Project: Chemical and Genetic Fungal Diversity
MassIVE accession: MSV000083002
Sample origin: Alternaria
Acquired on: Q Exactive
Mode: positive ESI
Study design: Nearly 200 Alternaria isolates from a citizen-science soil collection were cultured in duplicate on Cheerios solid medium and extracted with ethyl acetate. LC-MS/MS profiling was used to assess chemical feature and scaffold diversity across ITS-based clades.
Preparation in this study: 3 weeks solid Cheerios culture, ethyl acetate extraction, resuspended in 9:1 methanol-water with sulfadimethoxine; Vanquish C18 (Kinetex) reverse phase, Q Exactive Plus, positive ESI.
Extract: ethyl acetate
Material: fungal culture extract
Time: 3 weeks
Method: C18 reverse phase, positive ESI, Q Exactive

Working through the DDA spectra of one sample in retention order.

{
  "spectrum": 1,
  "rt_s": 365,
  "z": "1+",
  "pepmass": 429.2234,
  "ms2": {"429.2236": [100, "C23H34NaO6+ precursor"], "412.2841": 8, "411.2878": 3, "394.2737": 2, "387.2395": 1, "370.2058": 5, "369.2027": [28, "C21H30NaO4+ (loss of C2H4O2)"], "358.2360": 1, "351.1920": [3, "C21H28NaO3+ (loss of C2H6O3)"], "340.2268": 1, "289.1768": [1, "C16H26NaO3+"], "269.1895": [4, "C19H25O+"], "214.1069": 9, "182.1172": 2, "181.0468": [1, "C7H10NaO4+"], "170.1172": 3, "163.0361": [1, "C7H8NaO3+"], "161.1322": [2, "C12H17+"], "144.0653": 1, "119.0853": 1, "109.1009": [1, "C8H13+"], "85.0647": [1, "C5H9O+"]}
}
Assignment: Ion C23H34NaO6+, likely [M+Na]+ of C23H34O6; structure open. Likely class: Prenol lipids. (p = 0.98)

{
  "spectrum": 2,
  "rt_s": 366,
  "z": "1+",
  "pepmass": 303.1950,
  "ms2": {"303.1947": [100, "C19H27O3+ precursor"], "285.1843": [42, "C19H25O2+ (loss of H2O)"], "271.1689": [63, "C18H23O2+ (loss of CH4O)"], "254.1618": 9, "253.1584": [84, "C18H21O+ (loss of CH6O2)"], "243.1739": [18, "C17H23O+ (loss of C2H4O2)"], "235.1478": [17, "C18H19+ (loss of CH8O3)"], "231.0647": 11, "225.1634": [16, "C17H21+ (loss of C2H6O3)"], "161.1321": [17, "C12H17+"], "161.0958": [11, "C11H13O+"], "159.1165": [14, "C12H15+"], "155.0700": [32, "C8H11O3+"], "149.1322": [30, "C11H17+"], "147.1165": [40, "C11H15+"], "147.0802": [9, "C10H11O+"], "145.1008": [10, "C11H13+"], "125.0959": [15, "C8H13O+"], "125.0595": [11, "C7H9O2+"], "123.0438": [37, "C7H7O2+"], "113.0595": [53, "C6H9O2+"], "95.0490": [43, "C6H7O+"]}
}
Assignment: The ion is C19H27O3+. (p = 1.00)

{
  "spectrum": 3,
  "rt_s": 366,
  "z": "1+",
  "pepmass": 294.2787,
  "ms2": {"294.2785": [100, "C19H36NO+ precursor"], "276.2680": [8, "C19H34N+ (loss of H2O)"], "276.0943": 9, "264.2681": [10, "C18H34N+ (loss of CH2O)"], "259.0960": 7, "258.0838": 31, "230.0889": 7, "147.1166": [7, "C11H15+"], "133.1010": [9, "C10H13+"], "109.1010": [13, "C8H13+"], "105.0697": [8, "C8H9+"], "97.1010": [9, "C7H13+"], "95.0854": [22, "C7H11+"], "93.0698": [8, "C7H9+"], "86.0599": [72, "C4H8NO+"], "83.0854": [13, "C6H11+"], "81.0698": [17, "C6H9+"], "79.0541": [7, "C6H7+"], "69.0699": [17, "C5H9+"], "67.0542": [9, "C5H7+"], "57.0701": [7, "C4H9+"], "56.0497": [7, "C3H6N+"]}
}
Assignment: The ion is C19H36NO+. (p = 0.99)

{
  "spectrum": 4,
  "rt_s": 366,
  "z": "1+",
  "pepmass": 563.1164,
  "ms2": {"545.1064": [50, "C29H21O11+ (loss of H2O)"], "527.0956": [29, "C29H19O10+ (loss of 2 H2O)"], "499.1017": [21, "C28H19O9+ (loss of CH2O2 + H2O)"], "489.1170": [22, "C27H21O9+ (loss of C2H2O3)"], "471.1064": [32, "C27H19O8+ (loss of C2H4O4)"], "283.0591": [19, "C16H11O5+"], "275.0548": [52, "C14H11O6+"], "273.0750": [94, "C15H13O5+"], "271.0596": [25, "C15H11O5+"], "257.0439": [76, "C14H9O5+"], "255.0647": [31, "C15H11O4+"], "247.0595": [17, "C13H11O5+"], "246.0516": [31, "C13H10O5+•"], "245.0442": [29, "C13H9O5+"], "243.0647": [100, "C14H11O4+"], "229.0489": [18, "C13H9O4+"], "219.0648": [29, "C12H11O4+"], "217.0491": [68, "C12H9O4+"], "202.0620": [24, "C12H10O3+•"], "191.0699": [86, "C11H11O3+"], "189.0543": [25, "C11H9O3+"], "173.0594": [16, "C11H9O2+"]}
}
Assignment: Ion C29H23O12+, likely [M+H]+ of C29H22O12; structure open. (p = 0.96)

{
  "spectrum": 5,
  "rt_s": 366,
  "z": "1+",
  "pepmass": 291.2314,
  "ms2": {"291.2311": [100, "C19H31O2+ precursor"], "273.0753": 22, "259.2051": [46, "C18H27O+ (loss of CH4O)"], "241.1945": [27, "C18H25+ (loss of CH6O2)"], "231.2102": [14, "C17H27+ (loss of C2H4O2)"], "217.1946": [72, "C16H25+ (loss of C3H6O2)"], "175.1477": [21, "C13H19+"], "175.1116": [15, "C12H15O+"], "171.1164": 16, "161.1321": [19, "C12H17+"], "149.1322": [14, "C11H17+"], "147.1165": [25, "C11H15+"], "133.1009": [29, "C10H13+"], "121.1009": 21, "119.0853": [24, "C9H11+"], "107.0853": [20, "C8H11+"], "105.0697": [21, "C8H9+"], "95.0853": [19, "C7H11+"], "93.0697": [32, "C7H9+"], "81.0697": [27, "C6H9+"], "79.0541": [14, "C6H7+"], "67.0542": [16, "C5H7+"]}
}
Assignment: The ion is C19H31O2+. (p = 1.00)
